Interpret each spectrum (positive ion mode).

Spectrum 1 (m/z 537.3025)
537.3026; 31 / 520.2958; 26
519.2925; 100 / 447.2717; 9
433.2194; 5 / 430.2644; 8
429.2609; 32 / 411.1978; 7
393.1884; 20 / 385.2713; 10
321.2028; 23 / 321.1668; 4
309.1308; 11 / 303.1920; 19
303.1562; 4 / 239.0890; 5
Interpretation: Likely formula C27H46O9 ([M+Na]+, ion C27H46NaO9+). Confidence 0.98. Retention 986 s.
Peaks: 537.3026: C27H46NaO9+ precursor | 519.2925: C27H44NaO8+ loss of H2O | 447.2717: C24H40NaO6+ loss of C3H6O3 | 433.2194: C22H34NaO7+ loss of C5H12O2 | 429.2609: C24H38NaO5+ loss of C3H8O4 | 411.1978: C19H32NaO8+ loss of C8H14O | 393.1884: C19H30NaO7+ loss of C8H16O2 | 385.2713: C23H38NaO3+ loss of C4H8O6 | 321.2028: C17H30NaO4+ | 321.1668: C16H26NaO5+ | 309.1308: C14H22NaO6+ | 303.1920: C17H28NaO3+ | 303.1562: C16H24NaO4+ | 239.0890: C10H16NaO5+

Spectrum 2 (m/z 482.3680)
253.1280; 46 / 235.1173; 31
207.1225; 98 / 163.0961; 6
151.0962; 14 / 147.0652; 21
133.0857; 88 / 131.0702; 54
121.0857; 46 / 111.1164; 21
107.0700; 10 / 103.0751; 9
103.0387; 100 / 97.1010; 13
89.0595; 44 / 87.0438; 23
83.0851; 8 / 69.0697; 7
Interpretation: Likely formula C24H48O8 ([M+NH4]+, ion C24H52NO8+). Confidence 0.97. Retention 870 s.
Peaks: 253.1280: C10H21O7+ | 235.1173: C10H19O6+ | 207.1225: C9H19O5+ | 163.0961: C7H15O4+ | 151.0962: C6H15O4+ | 147.0652: C6H11O4+ | 133.0857: C6H13O3+ | 131.0702: C6H11O3+ | 121.0857: C5H13O3+ | 111.1164: C8H15+ | 107.0700: C4H11O3+ | 103.0751: C5H11O2+ | 103.0387: C4H7O3+ | 97.1010: C7H13+ | 89.0595: C4H9O2+ | 87.0438: C4H7O2+ | 83.0851: C6H11+ | 69.0697: C5H9+

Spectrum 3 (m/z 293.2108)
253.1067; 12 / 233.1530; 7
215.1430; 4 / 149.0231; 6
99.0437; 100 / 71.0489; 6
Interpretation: Best ion formula, uncertain: C18H29O3+. Confidence 0.56. Retention 910 s.
Peaks: 233.1530: C15H21O2+ loss of C3H8O | 215.1430: C15H19O+ loss of C3H10O2 | 99.0437: C5H7O2+ loss of C13H22O | 71.0489: C4H7O+

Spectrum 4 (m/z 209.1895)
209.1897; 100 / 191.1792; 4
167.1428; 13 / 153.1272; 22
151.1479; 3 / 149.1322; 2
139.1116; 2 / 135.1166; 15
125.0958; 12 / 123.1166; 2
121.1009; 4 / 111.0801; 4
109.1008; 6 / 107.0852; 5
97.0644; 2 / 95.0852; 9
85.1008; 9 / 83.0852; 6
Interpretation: Ion formula C14H25O+; adduct and structure open. Confidence 1.00. Retention 926 s.
Possible structures for C14H26O2 [M+H-H2O]+ (probability): 0.30 2,4,7,9-Tetramethyl-5-decyne-4,7-diol, CC(C)CC(C)(O)C#CC(C)(O)CC(C)C | 0.70 not listed
Peaks: 209.1897: C14H25O+ precursor | 191.1792: C14H23+ loss of H2O | 167.1428: C11H19O+ loss of C3H6 | 153.1272: C10H17O+ loss of C4H8 | 151.1479: C11H19+ loss of C3H6O | 149.1322: C11H17+ loss of C3H8O | 139.1116: C9H15O+ loss of C5H10 | 135.1166: C10H15+ loss of C4H10O | 125.0958: C8H13O+ loss of C6H12 | 123.1166: C9H15+ loss of C5H10O | 121.1009: C9H13+ loss of C5H12O | 111.0801: C7H11O+ loss of C7H14 | 109.1008: C8H13+ loss of C6H12O | 107.0852: C8H11+ loss of C6H14O | 97.0644: C6H9O+ loss of C8H16 | 95.0852: C7H11+ loss of C7H14O | 85.1008: C6H13+ loss of C8H12O | 83.0852: C6H11+ loss of C8H14O

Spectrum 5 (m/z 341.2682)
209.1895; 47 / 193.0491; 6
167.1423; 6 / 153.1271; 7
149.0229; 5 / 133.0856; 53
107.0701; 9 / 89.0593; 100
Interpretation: Likely formula C20H36O4 ([M+H]+, ion C20H37O4+). Confidence 0.85. Retention 980 s.
Peaks: 209.1895: C14H25O+ loss of C6H12O3 | 167.1423: C11H19O+ loss of C9H18O3 | 153.1271: C10H17O+ loss of C10H20O3 | 107.0701: C4H11O3+

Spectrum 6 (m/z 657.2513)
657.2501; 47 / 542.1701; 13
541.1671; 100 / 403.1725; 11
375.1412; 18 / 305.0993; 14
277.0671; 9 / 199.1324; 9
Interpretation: Likely formula C32H42O13 ([M+Na]+, ion C32H42NaO13+). Confidence 0.92. Retention 921 s.
Peaks: 657.2501: C32H42NaO13+ precursor | 541.1671: C26H30NaO11+ loss of C6H12O2 | 403.1725: C20H28NaO7+ | 375.1412: C18H24NaO7+ | 305.0993: C14H18NaO6+ | 277.0671: C12H14NaO6+ | 199.1324: C11H19O3+

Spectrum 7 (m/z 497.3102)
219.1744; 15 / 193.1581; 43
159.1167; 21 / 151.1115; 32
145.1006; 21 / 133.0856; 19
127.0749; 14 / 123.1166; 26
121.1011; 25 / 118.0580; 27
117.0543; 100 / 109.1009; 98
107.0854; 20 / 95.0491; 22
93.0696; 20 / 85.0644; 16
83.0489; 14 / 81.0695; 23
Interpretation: Ion formula C27H45O8+; adduct and structure open. Confidence 0.97. Retention 986 s.
Peaks: 219.1744: C15H23O+ | 193.1581: C13H21O+ | 159.1167: C12H15+ | 151.1115: C10H15O+ | 145.1006: C11H13+ | 127.0749: C7H11O2+ | 123.1166: C9H15+ | 121.1011: C9H13+ | 117.0543: C5H9O3+ | 109.1009: C8H13+ | 107.0854: C8H11+ | 95.0491: C6H7O+ | 93.0696: C7H9+ | 85.0644: C5H9O+ | 83.0489: C5H7O+ | 81.0695: C6H9+

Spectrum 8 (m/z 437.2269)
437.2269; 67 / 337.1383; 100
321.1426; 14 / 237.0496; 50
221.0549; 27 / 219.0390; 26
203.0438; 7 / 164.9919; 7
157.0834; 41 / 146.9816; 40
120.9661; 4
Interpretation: Likely formula C18H39O8P ([M+Na]+, ion C18H39NaO8P+). Confidence 0.97. Retention 898 s.
Possible structures for C18H39O8P [M+Na]+ (probability): 0.36 bis(2-butoxyethyl) 2-(4-hydroxybutoxy)ethyl phosphate, CCCCOCCOP(=O)(OCCOCCCC)OCCOCCCCO | 0.25 bis(2-butoxyethyl) 2-(3-hydroxybutoxy)ethyl phosphate, CCCCOCCOP(=O)(OCCOCCCC)OCCOCCC(C)O | 0.04 bis(2-butoxyethyl) 2-(2-hydroxybutoxy)ethyl phosphate, CCCCOCCOP(=O)(OCCOCCCC)OCCOCC(O)CC (in silico) | 0.35 not listed
Peaks: 437.2269: C18H39NaO8P+ precursor | 337.1383: C12H27NaO7P+ loss of C6H12O | 321.1426: C12H27NaO6P+ loss of C6H12O2 | 237.0496: C6H15NaO6P+ | 221.0549: C6H15NaO5P+ | 219.0390: C6H13NaO5P+ | 203.0438: C6H13NaO4P+ | 164.9919: C2H7NaO5P+ | 157.0834: C6H14NaO3+ | 146.9816: C2H5NaO4P+

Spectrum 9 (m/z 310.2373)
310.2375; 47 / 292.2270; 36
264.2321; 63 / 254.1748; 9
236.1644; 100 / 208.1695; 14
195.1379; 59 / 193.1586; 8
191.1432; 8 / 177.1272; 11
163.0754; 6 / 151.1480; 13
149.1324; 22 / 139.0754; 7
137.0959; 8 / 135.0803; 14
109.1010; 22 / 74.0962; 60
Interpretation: Likely formula C18H31NO3 ([M+H]+, ion C18H32NO3+). Confidence 0.92. Retention 969 s.
Peaks: 310.2375: C18H32NO3+ precursor | 292.2270: C18H30NO2+ loss of H2O | 264.2321: C17H30NO+ loss of CH2O2 | 254.1748: C14H24NO3+ loss of C4H8 | 236.1644: C14H22NO2+ loss of C4H10O | 208.1695: C13H22NO+ loss of C5H10O2 | 195.1379: C12H19O2+ loss of C6H13NO | 193.1586: C13H21O+ loss of C5H11NO2 | 191.1432: C13H19O+ loss of C5H13NO2 | 177.1272: C12H17O+ loss of C6H15NO2 | 163.0754: C10H11O2+ loss of C8H21NO | 151.1480: C11H19+ loss of C7H13NO3 | 149.1324: C11H17+ loss of C7H15NO3 | 139.0754: C8H11O2+ loss of C10H21NO | 137.0959: C9H13O+ loss of C9H19NO2 | 135.0803: C9H11O+ loss of C9H21NO2 | 109.1010: C8H13+ | 74.0962: C4H12N+

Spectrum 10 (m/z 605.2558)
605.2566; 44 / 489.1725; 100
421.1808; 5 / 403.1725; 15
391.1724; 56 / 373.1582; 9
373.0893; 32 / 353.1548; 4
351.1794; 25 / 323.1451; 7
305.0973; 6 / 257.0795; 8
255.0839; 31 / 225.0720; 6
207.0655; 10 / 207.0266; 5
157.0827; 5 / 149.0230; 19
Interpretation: Likely formula C29H42O12 ([M+Na]+, ion C29H42NaO12+). Confidence 0.93. Retention 983 s.
Peaks: 605.2566: C29H42NaO12+ precursor | 489.1725: C23H30NaO10+ loss of C6H12O2 | 403.1725: C20H28NaO7+ | 391.1724: C19H28NaO7+ | 373.0893: C17H18NaO8+ | 351.1794: C19H27O6+ | 323.1451: C15H24NaO6+ | 257.0795: C15H13O4+ | 255.0839: C10H16NaO6+ | 225.0720: C9H14NaO5+ | 207.0655: C11H11O4+ | 207.0266: C8H8NaO5+ | 157.0827: C6H14NaO3+ | 149.0230: C8H5O3+

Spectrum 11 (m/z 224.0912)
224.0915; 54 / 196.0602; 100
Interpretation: Ion formula C11H14NO4+; adduct and structure open. Confidence 1.00. Retention 957 s.
Peaks: 224.0915: C11H14NO4+ precursor | 196.0602: C9H10NO4+ loss of C2H4

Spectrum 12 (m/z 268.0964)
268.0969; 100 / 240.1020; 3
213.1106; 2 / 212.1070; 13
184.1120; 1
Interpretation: Ion formula C16H14NO3+; adduct and structure open. Confidence 0.99. Retention 937 s.
Possible structures for C16H15NO4 [M+H-H2O]+ (probability): 0.30 Coumarin 343, O=C(O)c1cc2cc3c4c(c2oc1=O)CCCN4CCC3 | 0.70 not listed
Peaks: 268.0969: C16H14NO3+ precursor | 240.1020: C15H14NO2+ loss of CO | 212.1070: C14H14NO+ loss of C2O2 | 184.1120: C13H14N+ loss of C3O3

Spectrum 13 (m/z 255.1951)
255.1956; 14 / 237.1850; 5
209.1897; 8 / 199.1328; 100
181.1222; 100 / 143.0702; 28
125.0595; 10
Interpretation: Ion formula C15H27O3+; adduct and structure open. Confidence 1.00. Retention 933 s.
Peaks: 255.1956: C15H27O3+ precursor | 237.1850: C15H25O2+ loss of H2O | 209.1897: C14H25O+ loss of CH2O2 | 199.1328: C11H19O3+ loss of C4H8 | 181.1222: C11H17O2+ loss of C4H10O | 143.0702: C7H11O3+ loss of C8H16 | 125.0595: C7H9O2+ loss of C8H18O

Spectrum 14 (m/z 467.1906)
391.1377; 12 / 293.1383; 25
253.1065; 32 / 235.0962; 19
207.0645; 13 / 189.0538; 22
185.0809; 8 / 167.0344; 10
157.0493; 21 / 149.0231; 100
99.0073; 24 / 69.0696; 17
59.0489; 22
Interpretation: Ion formula C23H31O10+; adduct and structure open. Confidence 0.95. Retention 912 s.
Peaks: 391.1377: C20H23O8+ loss of C3H8O2 | 293.1383: C16H21O5+ loss of C7H10O5 | 253.1065: C13H17O5+ | 235.0962: C13H15O4+ | 207.0645: C11H11O4+ | 189.0538: C11H9O3+ | 185.0809: C9H13O4+ | 167.0344: C8H7O4+ | 157.0493: C7H9O4+ | 149.0231: C8H5O3+ | 99.0073: C4H3O3+ | 69.0696: C5H9+ | 59.0489: C3H7O+

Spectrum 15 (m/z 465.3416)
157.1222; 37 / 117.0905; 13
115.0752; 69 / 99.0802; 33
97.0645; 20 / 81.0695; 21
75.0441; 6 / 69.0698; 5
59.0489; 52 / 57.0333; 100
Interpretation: Ion formula C24H49O8+; adduct and structure open. Class: Organooxygen compounds. Confidence 0.99. Retention 994 s.
Peaks: 157.1222: C9H17O2+ | 117.0905: C6H13O2+ | 115.0752: C6H11O2+ | 99.0802: C6H11O+ | 97.0645: C6H9O+ | 81.0695: C6H9+ | 75.0441: C3H7O2+ | 69.0698: C5H9+ | 59.0489: C3H7O+ | 57.0333: C3H5O+

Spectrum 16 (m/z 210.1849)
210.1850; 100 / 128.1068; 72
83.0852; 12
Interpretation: Likely formula C13H23NO ([M+H]+, ion C13H24NO+). Confidence 0.97. Retention 975 s.
Possible structures for C13H23NO [M+H]+ (probability): 0.40 N,N-dicyclohexylformamide, O=CN(C1CCCCC1)C1CCCCC1 | 0.07 N-cyclohexylcyclohexanecarboxamide, O=C(NC1CCCCC1)C1CCCCC1 | 0.53 not listed
Peaks: 210.1850: C13H24NO+ precursor | 128.1068: C7H14NO+ loss of C6H10 | 83.0852: C6H11+ loss of C7H13NO

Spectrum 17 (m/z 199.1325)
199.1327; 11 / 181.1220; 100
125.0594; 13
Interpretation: Ion formula C11H19O3+; adduct and structure open. Confidence 1.00. Retention 966 s.
Peaks: 199.1327: C11H19O3+ precursor | 181.1220: C11H17O2+ loss of H2O | 125.0594: C7H9O2+ loss of C4H10O

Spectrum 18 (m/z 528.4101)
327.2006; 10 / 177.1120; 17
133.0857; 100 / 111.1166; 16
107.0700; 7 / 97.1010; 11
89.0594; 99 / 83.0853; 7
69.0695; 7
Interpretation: Likely formula C26H54O9 ([M+NH4]+, ion C26H58NO9+). Confidence 0.99. Retention 869 s.
Possible structures for C26H54O9 [M+NH4]+ (probability): 0.15 CCCCCCCCCCC(O)COCCOCCOCCOCCOCCOCCOCCO | 0.05 OCCCCCCCCCCCCOCCOCCOCCOCCOCCOCCOCCO (in silico) | 0.03 CCCCCCCCCCCC(O)OCCOCCOCCOCCOCCOCCOCCO (in silico) | 0.77 not listed
Peaks: 327.2006: C14H31O8+ | 177.1120: C8H17O4+ | 133.0857: C6H13O3+ | 111.1166: C8H15+ | 107.0700: C4H11O3+ | 97.1010: C7H13+ | 89.0594: C4H9O2+ | 83.0853: C6H11+ | 69.0695: C5H9+

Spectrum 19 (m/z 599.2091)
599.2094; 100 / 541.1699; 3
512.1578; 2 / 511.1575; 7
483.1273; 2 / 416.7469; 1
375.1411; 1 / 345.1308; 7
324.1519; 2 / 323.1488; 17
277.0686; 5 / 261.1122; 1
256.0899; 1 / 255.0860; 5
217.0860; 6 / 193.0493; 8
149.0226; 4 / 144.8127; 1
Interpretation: Likely formula C29H36O12 ([M+Na]+, ion C29H36NaO12+). Confidence 0.94. Retention 900 s.
Possible structures for C29H36O12 [M+Na]+ (probability): 0.16 CC(C)(COC(=O)c1ccc(C(=O)OCCOCCO)cc1)COC(=O)c1ccc(C(=O)OCCOCCO)cc1 (in silico) | 0.84 not listed
Peaks: 599.2094: C29H36NaO12+ precursor | 375.1411: C18H24NaO7+ | 345.1308: C17H22NaO6+ | 323.1488: C17H23O6+ | 277.0686: C12H14NaO6+ | 261.1122: C15H17O4+ | 255.0860: C12H15O6+ | 217.0860: C13H13O3+ | 193.0493: C10H9O4+ | 149.0226: C8H5O3+

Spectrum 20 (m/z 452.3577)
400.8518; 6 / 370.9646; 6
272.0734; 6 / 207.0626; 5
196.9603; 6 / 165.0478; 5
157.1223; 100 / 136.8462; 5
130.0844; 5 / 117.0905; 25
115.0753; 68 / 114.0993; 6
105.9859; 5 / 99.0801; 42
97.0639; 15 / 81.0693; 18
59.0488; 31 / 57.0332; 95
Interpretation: Likely formula C23H46O7 ([M+NH4]+, ion C23H50NO7+). Confidence 0.92. Retention 908 s.
Peaks: 157.1223: C9H17O2+ | 117.0905: C6H13O2+ | 115.0753: C6H11O2+ | 99.0801: C6H11O+ | 97.0639: C6H9O+ | 81.0693: C6H9+ | 59.0488: C3H7O+ | 57.0332: C3H5O+

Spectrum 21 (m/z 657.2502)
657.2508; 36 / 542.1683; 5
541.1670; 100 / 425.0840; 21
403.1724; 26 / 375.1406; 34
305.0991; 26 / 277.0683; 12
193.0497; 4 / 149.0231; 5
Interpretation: Likely formula C32H42O13 ([M+Na]+, ion C32H42NaO13+). Confidence 0.94. Retention 963 s.
Peaks: 657.2508: C32H42NaO13+ precursor | 541.1670: C26H30NaO11+ loss of C6H12O2 | 425.0840: C20H18NaO9+ | 403.1724: C20H28NaO7+ | 375.1406: C18H24NaO7+ | 305.0991: C14H18NaO6+ | 277.0683: C12H14NaO6+ | 193.0497: C10H9O4+ | 149.0231: C8H5O3+

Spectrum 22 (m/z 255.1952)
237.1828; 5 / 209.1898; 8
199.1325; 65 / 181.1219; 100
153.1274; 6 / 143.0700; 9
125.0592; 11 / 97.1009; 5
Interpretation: Ion formula C15H27O3+; adduct and structure open. Confidence 1.00. Retention 972 s.
Peaks: 209.1898: C14H25O+ loss of CH2O2 | 199.1325: C11H19O3+ loss of C4H8 | 181.1219: C11H17O2+ loss of C4H10O | 153.1274: C10H17O+ loss of C5H10O2 | 143.0700: C7H11O3+ loss of C8H16 | 125.0592: C7H9O2+ loss of C8H18O | 97.1009: C7H13+ loss of C8H14O3

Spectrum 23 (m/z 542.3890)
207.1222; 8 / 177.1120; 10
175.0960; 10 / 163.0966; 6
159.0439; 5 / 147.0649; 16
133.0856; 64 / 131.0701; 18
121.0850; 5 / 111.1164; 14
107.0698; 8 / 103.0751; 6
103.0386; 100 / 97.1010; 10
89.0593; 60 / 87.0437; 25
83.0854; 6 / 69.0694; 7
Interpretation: Likely formula C26H52O10 ([M+NH4]+, ion C26H56NO10+). Confidence 0.96. Retention 887 s.
Peaks: 207.1222: C9H19O5+ | 177.1120: C8H17O4+ | 175.0960: C8H15O4+ | 163.0966: C7H15O4+ | 159.0439: C10H7O2+ | 147.0649: C6H11O4+ | 133.0856: C6H13O3+ | 131.0701: C6H11O3+ | 121.0850: C5H13O3+ | 111.1164: C8H15+ | 107.0698: C4H11O3+ | 103.0751: C5H11O2+ | 103.0386: C4H7O3+ | 97.1010: C7H13+ | 89.0593: C4H9O2+ | 87.0437: C4H7O2+ | 83.0854: C6H11+ | 69.0694: C5H9+

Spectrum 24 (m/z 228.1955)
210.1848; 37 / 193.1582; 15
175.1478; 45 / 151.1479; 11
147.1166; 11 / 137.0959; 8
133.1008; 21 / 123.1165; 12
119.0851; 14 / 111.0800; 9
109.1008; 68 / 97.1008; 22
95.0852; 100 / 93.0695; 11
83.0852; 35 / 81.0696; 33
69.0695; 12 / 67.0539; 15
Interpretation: Ion formula C13H26NO2+; adduct and structure open. Confidence 1.00. Retention 918 s.
Peaks: 210.1848: C13H24NO+ loss of H2O | 193.1582: C13H21O+ loss of H2O + NH3 | 175.1478: C13H19+ loss of 2 H2O + NH3 | 151.1479: C11H19+ loss of C2H7NO2 | 147.1166: C11H15+ loss of C2H11NO2 | 133.1008: C10H13+ loss of C3H13NO2 | 123.1165: C9H15+ loss of C4H11NO2 | 119.0851: C9H11+ loss of C4H15NO2 | 111.0800: C7H11O+ loss of C6H15NO | 109.1008: C8H13+ loss of C5H13NO2 | 97.1008: C7H13+ loss of C6H13NO2 | 95.0852: C7H11+ loss of C6H15NO2 | 93.0695: C7H9+ loss of C6H17NO2 | 83.0852: C6H11+ loss of C7H15NO2 | 81.0696: C6H9+ loss of C7H17NO2 | 69.0695: C5H9+ loss of C8H17NO2 | 67.0539: C5H7+ loss of C8H19NO2

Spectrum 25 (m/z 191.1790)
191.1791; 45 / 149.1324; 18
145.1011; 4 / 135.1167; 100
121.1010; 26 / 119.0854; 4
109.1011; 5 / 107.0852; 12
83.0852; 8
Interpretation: Ion formula C14H23+; adduct and structure open. Confidence 1.00. Retention 968 s.
Possible structures for C14H24O [M+H-H2O]+ (probability): 0.05 CC(C)=CC1(O)C2(C)CCC(C2)C1(C)C | 0.04 2-methyl-4-(2,6,6-trimethylcyclohexen-1-yl)but-3-en-2-ol, CC1=C(C=CC(C)(C)O)C(C)(C)CCC1 | 0.03 1,2,3,3,5,6-hexamethylbicyclo[2.2.2]oct-5-en-2-ol, CC1=C(C)C2(C)CCC1C(C)(C)C2(C)O | 0.88 not listed
Peaks: 191.1791: C14H23+ precursor | 149.1324: C11H17+ loss of C3H6 | 135.1167: C10H15+ loss of C4H8 | 121.1010: C9H13+ loss of C5H10 | 119.0854: C9H11+ loss of C5H12 | 109.1011: C8H13+ loss of C6H10 | 107.0852: C8H11+ loss of C6H12 | 83.0852: C6H11+ loss of C8H12

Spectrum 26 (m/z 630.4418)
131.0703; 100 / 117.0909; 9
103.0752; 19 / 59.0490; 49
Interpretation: Likely formula C30H60O12 ([M+NH4]+, ion C30H64NO12+). Confidence 0.95. Retention 941 s.
Possible structures for C30H60O12 [M+NH4]+ (probability): 0.11 CC(O)COC(C)COC(C)COC(C)COC(C)COC(C)COC(C)COC(C)COC(C)COC(C)C(=O)O (in silico) | 0.04 CC(O)COC(C)COC(C)COC(C)COC(C)COC(C)COC(C)COC(C)COC(C)COCCC(=O)O | 0.85 not listed
Peaks: 131.0703: C6H11O3+ | 117.0909: C6H13O2+ | 103.0752: C5H11O2+ | 59.0490: C3H7O+

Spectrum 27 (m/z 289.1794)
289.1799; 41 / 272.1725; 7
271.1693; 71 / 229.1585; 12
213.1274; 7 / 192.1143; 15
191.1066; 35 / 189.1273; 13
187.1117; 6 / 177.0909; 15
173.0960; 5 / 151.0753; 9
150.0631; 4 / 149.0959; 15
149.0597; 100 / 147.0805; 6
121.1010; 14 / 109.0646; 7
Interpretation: Ion formula C18H25O3+; adduct and structure open. Confidence 1.00. Retention 877 s.
Peaks: 289.1799: C18H25O3+ precursor | 271.1693: C18H23O2+ loss of H2O | 229.1585: C16H21O+ loss of C2H4O2 | 213.1274: C15H17O+ loss of C3H8O2 | 192.1143: C12H16O2+• | 191.1066: C12H15O2+ loss of C6H10O | 189.1273: C13H17O+ loss of C5H8O2 | 187.1117: C13H15O+ loss of C5H10O2 | 177.0909: C11H13O2+ loss of C7H12O | 173.0960: C12H13O+ loss of C6H12O2 | 151.0753: C9H11O2+ loss of C9H14O | 149.0959: C10H13O+ loss of C8H12O2 | 149.0597: C9H9O2+ loss of C9H16O | 147.0805: C10H11O+ loss of C8H14O2 | 121.1010: C9H13+ loss of C9H12O3 | 109.0646: C7H9O+ loss of C11H16O2

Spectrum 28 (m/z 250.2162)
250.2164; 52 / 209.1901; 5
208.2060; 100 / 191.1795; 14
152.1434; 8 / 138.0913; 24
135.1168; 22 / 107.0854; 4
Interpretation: Ion formula C16H28NO+; adduct and structure open. Confidence 0.99. Retention 927 s.
Peaks: 250.2164: C16H28NO+ precursor | 209.1901: C14H25O+ loss of C2H3N | 208.2060: C14H26N+ loss of C2H2O | 191.1795: C14H23+ loss of C2H5NO | 152.1434: C10H18N+ loss of C6H10O | 138.0913: C8H12NO+ loss of C8H16 | 135.1168: C10H15+ loss of C6H13NO | 107.0854: C8H11+ loss of C8H17NO

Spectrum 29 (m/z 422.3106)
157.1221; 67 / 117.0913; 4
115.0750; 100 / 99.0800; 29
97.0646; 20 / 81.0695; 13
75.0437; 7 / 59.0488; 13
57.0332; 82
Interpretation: Likely formula C21H40O7 ([M+NH4]+, ion C21H44NO7+). Confidence 0.92. Retention 951 s.
Peaks: 157.1221: C9H17O2+ | 117.0913: C6H13O2+ | 115.0750: C6H11O2+ | 99.0800: C6H11O+ | 97.0646: C6H9O+ | 81.0695: C6H9+ | 75.0437: C3H7O2+ | 59.0488: C3H7O+ | 57.0332: C3H5O+

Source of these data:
MS platform: Q Exactive
Study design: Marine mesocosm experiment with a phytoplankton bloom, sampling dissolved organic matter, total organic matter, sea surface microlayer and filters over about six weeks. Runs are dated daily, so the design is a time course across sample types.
This injection: run type: blank
Title: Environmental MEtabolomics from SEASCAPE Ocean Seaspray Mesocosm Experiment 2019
